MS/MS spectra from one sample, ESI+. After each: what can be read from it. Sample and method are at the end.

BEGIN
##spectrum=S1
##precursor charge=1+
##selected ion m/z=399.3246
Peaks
399.324[63] = C27H43O2+ precursor
382.319[21]
381.314[100] = C27H41O+ (H2O lost)
363.305[12] = C27H39+ (2 H2O lost)
227.174[15]
213.162[17] = C16H21+
173.132[16] = C13H17+
159.116[13] = C12H15+
157.101[14] = C12H13+
127.109[13]
END
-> The ion is C27H43O2+. Class: Steroids and steroid derivatives. Confidence 0.97. Observed at 4.9 min.

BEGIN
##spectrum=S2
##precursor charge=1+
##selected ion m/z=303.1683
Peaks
303.169[100] = C17H23N2O3+ precursor
260.146[4]
244.150[11]
243.149[59] = C15H19N2O+ (C2H4O2 lost)
233.128[7] = C13H17N2O2+ (C4H6O lost)
230.138[4]
224.123[9]
215.117[10] = C13H15N2O+ (C4H8O2 lost)
213.105[7]
148.076[4] = C9H10NO+
END
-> Likely formula C17H22N2O3 ([M+H]+, ion C17H23N2O3+). Confidence 0.93. Observed at 4.9 min.
Chance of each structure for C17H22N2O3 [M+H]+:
  CCC1=C(C)C(=O)NC1=Cc1[nH]c(C)c(CCC(=O)O)c1C: 0.15
  CCC1=C(CC)C(=Cc2[nH]cc(CCC(=O)O)c2C)NC1=O: 0.05
  CCC1=C(C)C(=O)NC1=Cc1cc(C)c(CCCC(=O)O)[nH]1: 0.03
  other: 0.77

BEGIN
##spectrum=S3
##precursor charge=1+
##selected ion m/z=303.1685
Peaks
303.169[100] = C17H23N2O3+ precursor
244.152[15]
243.148[69] = C15H19N2O+ (C2H4O2 lost)
242.133[8]
233.132[13]
230.146[7]
224.124[15]
215.116[27] = C13H15N2O+ (C4H8O2 lost)
166.085[15] = C9H12NO2+
148.074[7] = C9H10NO+
END
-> Likely formula C17H22N2O3 ([M+H]+, ion C17H23N2O3+). Confidence 0.94. Observed at 4.9 min.
Chance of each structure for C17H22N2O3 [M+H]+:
  CCC1=C(C)C(=O)NC1=Cc1[nH]c(C)c(CCC(=O)O)c1C: 0.15
  CCC1=C(CC)C(=Cc2[nH]cc(CCC(=O)O)c2C)NC1=O: 0.05
  CCC1=C(C)C(=O)NC1=Cc1cc(C)c(CCCC(=O)O)[nH]1: 0.03
  other: 0.77

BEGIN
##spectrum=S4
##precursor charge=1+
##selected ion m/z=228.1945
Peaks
228.195[100] = C13H26NO2+ precursor
215.123[12]
211.166[30] = C13H23O2+ (NH3 lost)
193.159[30] = C13H21O+ (H2O + NH3 lost)
175.146[65] = C13H19+ (2 H2O + NH3 lost)
123.116[15] = C9H15+
109.100[45] = C8H13+
97.100[20] = C7H13+
95.086[31] = C7H11+
83.087[16]
END
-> The ion is C13H26NO2+. Confidence 1.00. Observed at 5.1 min.

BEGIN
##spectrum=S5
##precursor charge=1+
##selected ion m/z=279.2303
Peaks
279.228[100] = C18H31O2+ precursor
209.153[12] = C13H21O2+ (C5H10 lost)
195.137[11] = C12H19O2+ (C6H12 lost)
149.102[13]
139.110[13] = C9H15O+
137.130[13]
123.116[16] = C9H15+
109.101[13] = C8H13+
95.085[55] = C7H11+
81.071[18] = C6H9+
END
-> The ion is C18H31O2+. Confidence 0.96. Observed at 5.3 min.

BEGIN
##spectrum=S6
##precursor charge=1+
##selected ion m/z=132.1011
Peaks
132.100[100] = C6H14NO2+ precursor
113.963[5]
105.068[12]
86.097[65] = C5H12N+ (CH2O2 lost)
END
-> Likely formula C6H13NO2 ([M+H]+, ion C6H14NO2+). Class: Carboxylic acids and derivatives. Confidence 0.94. Observed at 5.3 min.
Chance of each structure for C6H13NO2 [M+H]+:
  Isoleucine, CCC(C)C(N)C(=O)O: 0.30
  Leucine, CC(C)CC(N)C(=O)O: 0.05
  other: 0.65

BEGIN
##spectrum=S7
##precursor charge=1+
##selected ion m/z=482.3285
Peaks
482.327[94] = C27H48NO4S+ precursor
480.312[56]
464.318[100] = C27H46NO3S+ (H2O lost)
462.297[39]
446.305[71] = C27H44NO2S+ (2 H2O lost)
428.298[28] = C27H42NOS+ (3 H2O lost)
353.197[42]
335.188[38]
92.053[23] = C3H10NS+
75.028[59]
END
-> Likely formula C27H47NO4S ([M+H]+, ion C27H48NO4S+). Class: Steroids and steroid derivatives. Confidence 0.96. Observed at 5.4 min.
Chance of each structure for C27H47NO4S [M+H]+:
  CSCCNC(=O)CCC(C)C1CCC2C3C(O)C(O)C4CC(O)CCC4(C)C3CCC12C: 0.26
  CSCCNC(=O)CCC(C)C1CCC2C3C(O)CC4CC(O)CCC4(C)C3CC(O)C12C: 0.11
  CSCCNC1CCC2(C)C(C1)CC(O)C1C2CC(O)C2(C)C(C(C)CCC(=O)O)CCC12: 0.07
  other: 0.56

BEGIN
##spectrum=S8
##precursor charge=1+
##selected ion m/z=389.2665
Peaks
389.265[100] = C24H37O4+ precursor
373.272[16]
372.261[17]
371.258[65] = C24H35O3+ (H2O lost)
355.259[16]
354.252[12]
353.245[58] = C24H33O2+ (2 H2O lost)
325.250[13] = C23H33O+ (CH2O2 + H2O lost)
173.132[14] = C13H17+
133.100[12] = C10H13+
END
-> The ion is C24H37O4+. Class: Steroids and steroid derivatives. Confidence 1.00. Observed at 5.4 min.

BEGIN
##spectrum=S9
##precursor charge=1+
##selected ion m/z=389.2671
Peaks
389.268[100] = C24H37O4+ precursor
372.260[9]
371.258[43] = C24H35O3+ (H2O lost)
355.264[12]
354.249[8]
353.245[28] = C24H33O2+ (2 H2O lost)
335.229[12]
197.131[8] = C15H17+
159.115[10] = C12H15+
157.100[9] = C12H13+
END
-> The ion is C24H37O4+. Class: Steroids and steroid derivatives. Confidence 0.98. Observed at 5.4 min.

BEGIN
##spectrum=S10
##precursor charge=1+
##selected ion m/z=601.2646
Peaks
601.263[13] = C33H37N4O7+ precursor
512.205[4] = C31H30NO6+ (C2H7N3O lost)
413.232[4]
395.226[4]
303.136[13] = C21H19O2+
301.146[6] = C19H17N4+
300.139[27]
299.137[100] = C17H19N2O3+
285.115[7] = C11H17N4O5+
271.141[6]
END
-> Likely formula C33H36N4O7 ([M+H]+, ion C33H37N4O7+). Class: Tetrapyrroles and derivatives. Confidence 0.91. Observed at 5.4 min.

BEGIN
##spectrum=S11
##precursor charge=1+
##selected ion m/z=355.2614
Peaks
355.262[100] = C24H35O2+ precursor
337.255[5]
261.178[5]
245.151[4] = C16H21O2+
213.163[6] = C16H21+
159.114[7]
147.116[6] = C11H15+
145.102[8] = C11H13+
133.099[6] = C10H13+
119.086[7] = C9H11+
END
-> The ion is C24H35O2+. Class: Steroids and steroid derivatives. Possibly formed in the source. Confidence 0.98. Observed at 5.5 min.

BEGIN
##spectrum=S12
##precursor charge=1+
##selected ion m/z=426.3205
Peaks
426.321[19] = C24H44NO5+ precursor
419.263[9]
411.219[12]
410.257[7]
391.280[8]
374.278[16]
373.271[100] = C24H37O3+ (2 H2O + NH3 lost)
356.264[17]
355.262[70] = C24H35O2+ (H9NO3 lost)
247.165[9]
END
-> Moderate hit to cholic acid, C(C)(CCC(=O)O)C1CCC2C3C(O)CC4CC(O)CCC4(C)C3CC(O)C12C; C24H40O5 as [M+NH4]+. The formula is firmer than the structure. Observed at 5.5 min.

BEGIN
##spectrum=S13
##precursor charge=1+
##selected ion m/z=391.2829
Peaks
391.283[11] = C24H39O4+ precursor
374.275[17]
373.272[77] = C24H37O3+ (H2O lost)
356.265[21]
355.261[100] = C24H35O2+ (2 H2O lost)
247.168[8] = C16H23O2+
213.163[12] = C16H21+
207.137[8] = C13H19O2+
161.132[9] = C12H17+
147.116[11] = C11H15+
END
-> The ion is C24H39O4+. Confidence 1.00. Observed at 5.5 min.

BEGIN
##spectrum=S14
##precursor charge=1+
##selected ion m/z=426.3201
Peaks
426.320[20] = C24H44NO5+ precursor
411.218[12]
391.280[12]
374.275[17]
373.273[84] = C24H37O3+ (2 H2O + NH3 lost)
356.266[21]
355.261[100] = C24H35O2+ (H9NO3 lost)
247.169[8]
159.116[8] = C12H15+
133.101[7] = C10H13+
END
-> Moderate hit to cholic acid, CC(CCC(=O)O)C1CCC2C3C(O)CC4CC(O)CCC4(C)C3CC(O)C12C; C24H40O5 as [M+NH4]+. The formula is firmer than the structure. Compound class: Lipids and lipid-like molecules / Steroids and steroid derivatives. Observed at 5.5 min.

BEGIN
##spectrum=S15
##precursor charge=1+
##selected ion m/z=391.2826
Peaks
391.283[10] = C24H39O4+ precursor
374.275[14]
373.272[69] = C24H37O3+ (H2O lost)
356.265[17]
355.262[100] = C24H35O2+ (2 H2O lost)
231.174[7] = C16H23O+
213.162[13] = C16H21+
207.135[9]
161.130[8]
147.116[9] = C11H15+
END
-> The ion is C24H39O4+. Class: Steroids and steroid derivatives. Confidence 1.00. Observed at 5.6 min.

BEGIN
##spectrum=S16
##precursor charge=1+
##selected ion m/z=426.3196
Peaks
426.318[15] = C24H44NO5+ precursor
411.216[8]
410.258[7]
391.281[12] = C24H39O4+ (H2O + NH3 lost)
374.274[20]
373.273[80] = C24H37O3+ (2 H2O + NH3 lost)
356.263[17]
355.261[100] = C24H35O2+ (H9NO3 lost)
247.169[7]
213.162[7] = C16H21+
END
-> Level 3: C24H40O5 | [M+NH4]+ | cholic acid or isomer | C(C)(CCC(=O)O)C1CCC2C3C(O)CC4CC(O)CCC4(C)C3CC(O)C12C. (Lipids and lipid-like molecules / Steroids and steroid derivatives). Observed at 5.6 min.

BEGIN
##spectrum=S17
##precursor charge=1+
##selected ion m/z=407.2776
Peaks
407.278[100] = C24H39O5+ precursor
405.172[5]
389.266[10] = C24H37O4+ (H2O lost)
372.259[6]
371.255[12] = C24H35O3+ (2 H2O lost)
355.260[5]
354.249[6]
353.245[22] = C24H33O2+ (3 H2O lost)
343.260[8] = C23H35O2+ (CH2O2 + H2O lost)
335.234[12] = C24H31O+ (H8O4 lost)
END
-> The ion is C24H39O5+. Possibly formed in the source. Confidence 1.00. Observed at 5.6 min.

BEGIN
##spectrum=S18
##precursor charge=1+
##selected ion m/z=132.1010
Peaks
132.100[97] = C6H14NO2+ precursor
129.072[7]
122.016[6]
87.102[14]
86.097[100] = C5H12N+ (CH2O2 lost)
86.060[8] = C4H8NO+ (C2H6O lost)
END
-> Likely formula C6H13NO2 ([M+H]+, ion C6H14NO2+). Confidence 0.97. Observed at 5.6 min.
Chance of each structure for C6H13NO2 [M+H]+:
  2-(propylamino)propanoic acid, CCCNC(C)C(=O)O: 0.07
  Leucine, CC(C)CC(N)C(=O)O: 0.07
  other: 0.86

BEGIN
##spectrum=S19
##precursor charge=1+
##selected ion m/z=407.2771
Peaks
407.277[100] = C24H39O5+ precursor
389.265[30] = C24H37O4+ (H2O lost)
372.264[13]
371.256[32] = C24H35O3+ (2 H2O lost)
355.259[11]
354.245[12]
353.244[38] = C24H33O2+ (3 H2O lost)
343.262[11] = C23H35O2+ (CH2O2 + H2O lost)
335.234[18] = C24H31O+ (H8O4 lost)
161.134[10]
END
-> The ion is C24H39O5+. Possibly formed in the source. Confidence 0.98. Observed at 5.6 min.

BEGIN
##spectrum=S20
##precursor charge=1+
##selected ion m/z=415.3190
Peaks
415.318[81] = C27H43O3+ precursor
413.305[31]
398.311[28]
397.309[100] = C27H41O2+ (H2O lost)
395.287[22]
227.178[12] = C17H23+
213.164[12] = C16H21+
159.115[20] = C12H15+
135.115[12] = C10H15+
133.102[11] = C10H13+
END
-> The ion is C27H43O3+. Class: Steroids and steroid derivatives. Confidence 1.00. Observed at 5.7 min.

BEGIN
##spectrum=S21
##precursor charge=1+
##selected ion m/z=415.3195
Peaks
415.318[67] = C27H43O3+ precursor
413.302[17]
398.314[20]
397.308[100] = C27H41O2+ (H2O lost)
357.277[10] = C24H37O2+ (C3H6O lost)
255.207[9] = C19H27+
213.163[13] = C16H21+
159.115[12] = C12H15+
145.101[11] = C11H13+
133.102[9] = C10H13+
END
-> The ion is C27H43O3+. Class: Steroids and steroid derivatives. Confidence 1.00. Observed at 5.7 min.

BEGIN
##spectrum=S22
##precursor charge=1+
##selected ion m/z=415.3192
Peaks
415.320[45] = C27H43O3+ precursor
413.303[20]
399.323[9]
398.317[10]
397.309[100] = C27H41O2+ (H2O lost)
395.296[9]
357.276[16] = C24H37O2+ (C3H6O lost)
213.160[12]
161.131[10] = C12H17+
159.115[15] = C12H15+
END
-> The ion is C27H43O3+. Class: Steroids and steroid derivatives. Confidence 1.00. Observed at 5.7 min.

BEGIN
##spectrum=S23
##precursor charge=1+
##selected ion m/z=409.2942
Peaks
407.281[53]
389.271[15]
373.275[49] = C24H37O3+ (2 H2O lost)
356.266[18]
355.259[100] = C24H35O2+ (3 H2O lost)
354.249[11]
353.244[21]
343.259[14] = C23H35O2+ (CH6O3 lost)
261.178[15]
213.161[16] = C16H21+
END
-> The ion is C24H41O5+. Class: Steroids and steroid derivatives. Confidence 0.98. Observed at 5.7 min.
Chance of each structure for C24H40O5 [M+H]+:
  cholic acid, CC(CCC(=O)O)C1CCC2C3C(O)CC4CC(O)CCC4(C)C3CC(O)C12C: 0.07
  Muricholic acid, CC(CCC(=O)O)C1CCC2C3C(O)C(O)C4CC(O)CCC4(C)C3CCC12C: 0.04
  other: 0.89

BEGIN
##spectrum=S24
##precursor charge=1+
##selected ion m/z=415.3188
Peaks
415.317[67] = C27H43O3+ precursor
413.306[23]
398.311[30]
397.309[100] = C27H41O2+ (H2O lost)
395.295[24]
358.286[13]
357.278[40] = C24H37O2+ (C3H6O lost)
255.207[11] = C19H27+
175.146[12] = C13H19+
147.115[17] = C11H15+
END
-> The ion is C27H43O3+. Class: Steroids and steroid derivatives. Confidence 1.00. Observed at 5.7 min.

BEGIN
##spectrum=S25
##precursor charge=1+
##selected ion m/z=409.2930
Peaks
409.297[13] = C24H41O5+ precursor
391.282[19] = C24H39O4+ (H2O lost)
389.267[11]
374.269[11]
373.270[49] = C24H37O3+ (2 H2O lost)
357.267[12]
356.263[23]
355.260[100] = C24H35O2+ (3 H2O lost)
337.252[13] = C24H33O+ (H8O4 lost)
171.116[8] = C13H15+
END
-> The ion is C24H41O5+. Class: Steroids and steroid derivatives. Confidence 1.00. Observed at 5.8 min.

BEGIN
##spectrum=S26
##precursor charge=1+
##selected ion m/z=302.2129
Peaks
302.211[58] = C16H32NO2S+ precursor
286.188[46]
285.188[100] = C16H29O2S+ (NH3 lost)
207.175[72] = C14H23O+ (C2H9NOS lost)
189.164[30] = C14H21+
166.163[26]
165.164[88] = C12H21+
133.103[25] = C7H17S+
109.100[30] = C8H13+
81.070[20] = C6H9+
END
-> The ion is C16H32NO2S+. Confidence 0.97. Observed at 5.9 min.

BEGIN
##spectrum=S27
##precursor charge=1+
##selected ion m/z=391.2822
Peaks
391.281[50] = C24H39O4+ precursor
389.270[67]
374.275[26]
373.271[100] = C24H37O3+ (H2O lost)
371.252[27]
356.264[17]
355.261[67] = C24H35O2+ (2 H2O lost)
353.246[44]
337.246[15]
327.268[20] = C23H35O+ (CH2O2 + H2O lost)
END
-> The ion is C24H39O4+. Class: Steroids and steroid derivatives. Confidence 1.00. Observed at 5.9 min.

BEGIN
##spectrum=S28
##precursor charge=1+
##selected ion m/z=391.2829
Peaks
391.280[48] = C24H39O4+ precursor
389.268[56]
374.274[25]
373.271[100] = C24H37O3+ (H2O lost)
355.262[92] = C24H35O2+ (2 H2O lost)
353.248[29]
337.253[23] = C24H33O+ (3 H2O lost)
327.265[39] = C23H35O+ (CH2O2 + H2O lost)
161.130[21]
159.117[23] = C12H15+
END
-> The ion is C24H39O4+. Class: Steroids and steroid derivatives. Confidence 1.00. Possibly an in-source product of S25. Observed at 5.9 min.

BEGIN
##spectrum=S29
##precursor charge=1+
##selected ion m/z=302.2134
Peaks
302.215[48] = C16H32NO2S+ precursor
286.191[31]
285.187[100] = C16H29O2S+ (NH3 lost)
208.178[32]
207.174[60] = C14H23O+ (C2H9NOS lost)
189.163[65] = C14H21+
165.163[96] = C12H21+
123.116[29] = C9H15+
109.101[19] = C8H13+
81.070[39] = C6H9+
END
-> The ion is C16H32NO2S+. Confidence 0.97. Observed at 5.9 min.

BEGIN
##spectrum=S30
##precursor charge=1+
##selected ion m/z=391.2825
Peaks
391.284[84] = C24H39O4+ precursor
389.267[43]
374.274[25]
373.272[100] = C24H37O3+ (H2O lost)
371.257[22]
356.274[13]
355.262[88] = C24H35O2+ (2 H2O lost)
353.248[18]
327.267[10] = C23H35O+ (CH2O2 + H2O lost)
135.118[11]
END
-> The ion is C24H39O4+. Class: Steroids and steroid derivatives. Confidence 1.00. Observed at 5.9 min.

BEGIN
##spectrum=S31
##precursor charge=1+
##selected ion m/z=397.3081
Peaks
397.310[100] = C27H41O2+ precursor
395.290[7]
279.224[5]
159.117[27] = C12H15+
147.118[8] = C11H15+
133.102[13] = C10H13+
131.085[5] = C10H11+
109.101[11] = C8H13+
95.087[10]
81.072[5]
END
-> The ion is C27H41O2+. Class: Steroids and steroid derivatives. Confidence 0.93. Observed at 6.0 min.

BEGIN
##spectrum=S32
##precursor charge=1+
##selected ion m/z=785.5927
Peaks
376.292[15]
375.288[55] = C24H39O3+
359.284[3]
358.280[28]
357.277[100] = C24H37O2+
340.270[4]
339.267[13] = C24H35O+
247.168[3]
161.131[3]
135.116[5] = C10H15+
END
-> The ion is C48H81O8+. Class: Steroids and steroid derivatives. Confidence 1.00. Observed at 6.1 min.

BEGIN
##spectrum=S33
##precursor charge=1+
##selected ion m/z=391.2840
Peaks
391.281[37] = C24H39O4+ precursor
374.277[22]
373.273[96] = C24H37O3+ (H2O lost)
356.264[21]
355.261[95] = C24H35O2+ (2 H2O lost)
337.247[29]
309.256[100] = C23H33+ (CH6O4 lost)
215.177[15] = C16H23+
213.161[14] = C16H21+
145.101[35] = C11H13+
END
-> Tentative: 12-Ketolithocholic acid (C24H38O4, [M+H]+), CC(CCC(=O)O)C1CCC2C3CCC4CC(O)CCC4(C)C3CC(=O)C12C, or a close isomer. Observed at 6.1 min.

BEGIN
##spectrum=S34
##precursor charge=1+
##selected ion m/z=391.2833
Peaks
391.283[38] = C24H39O4+ precursor
374.276[20]
373.272[100] = C24H37O3+ (H2O lost)
356.265[16]
355.262[78] = C24H35O2+ (2 H2O lost)
337.251[21] = C24H33O+ (3 H2O lost)
310.260[9]
309.257[50] = C23H33+ (CH6O4 lost)
215.178[8] = C16H23+
145.100[17] = C11H13+
END
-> [M+H]+ of C24H38O4. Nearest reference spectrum 12-Ketolithocholic acid, CC(CCC(=O)O)C1CCC2C3CCC4CC(O)CCC4(C)C3CC(=O)C12C; the fit is partial, so an isomer is as likely. Class: Lipids and lipid-like molecules / Steroids and steroid derivatives. Observed at 6.2 min.

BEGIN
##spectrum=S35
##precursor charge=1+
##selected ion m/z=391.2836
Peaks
391.282[36] = C24H39O4+ precursor
374.277[21]
373.272[100] = C24H37O3+ (H2O lost)
356.265[14]
355.263[69] = C24H35O2+ (2 H2O lost)
337.252[15] = C24H33O+ (3 H2O lost)
310.260[8]
309.256[42] = C23H33+ (CH6O4 lost)
215.178[6] = C16H23+
145.101[11] = C11H13+
END
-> C24H38O4, seen as [M+H]+. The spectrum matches 12-Ketolithocholic acid, CC(CCC(=O)O)C1CCC2C3CCC4CC(O)CCC4(C)C3CC(=O)C12C (MSI level 2). Class: Lipids and lipid-like molecules / Steroids and steroid derivatives. Observed at 6.2 min.

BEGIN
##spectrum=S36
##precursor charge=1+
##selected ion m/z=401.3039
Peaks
401.304[70] = C26H41O3+ precursor
384.297[11]
383.295[100] = C26H39O2+ (H2O lost)
355.268[16]
337.249[22] = C24H33O+ (C2H8O2 lost)
173.132[15] = C13H17+
161.132[13] = C12H17+
161.094[11] = C11H13O+
159.114[16]
147.118[30] = C11H15+
END
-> The ion is C26H41O3+. Class: Steroids and steroid derivatives. Confidence 0.99. Observed at 6.5 min.

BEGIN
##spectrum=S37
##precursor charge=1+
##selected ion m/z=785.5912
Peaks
393.297[6] = C24H41O4+
375.285[14] = C24H39O3+
358.278[24]
357.276[100] = C24H37O2+
357.232[5]
319.306[5]
318.298[22]
247.168[7] = C16H23O2+
175.154[5]
161.130[6] = C12H17+
END
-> The ion is C48H81O8+. Confidence 0.98. Observed at 6.6 min.

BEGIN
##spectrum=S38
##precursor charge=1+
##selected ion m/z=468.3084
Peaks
468.308[100] = C22H47NO7P+ precursor
466.352[3]
450.297[7] = C22H45NO6P+ (H2O lost)
409.347[3]
285.242[7] = C17H33O3+
184.072[63] = C5H15NO4P+
137.055[4]
124.998[6] = C2H6O4P+
104.107[21] = C5H14NO+
86.099[3]
END
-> Fragments are those of a lysophosphatidylcholine. Mass fits LPC 14:0, C22H46NO7P, as [M+H]+. Observed at 6.6 min.

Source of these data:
Organism: Mus musculus
Instrument: maXis
Sample: material: feces; extract: ethanol-water (9:1); antibiotics: none; strain: FVB; health: FVB, NASH driven HCC; treatment: high-fat diet; method: reverse phase C18, ESI positive, maXis Impact HD; time: 5 months
Data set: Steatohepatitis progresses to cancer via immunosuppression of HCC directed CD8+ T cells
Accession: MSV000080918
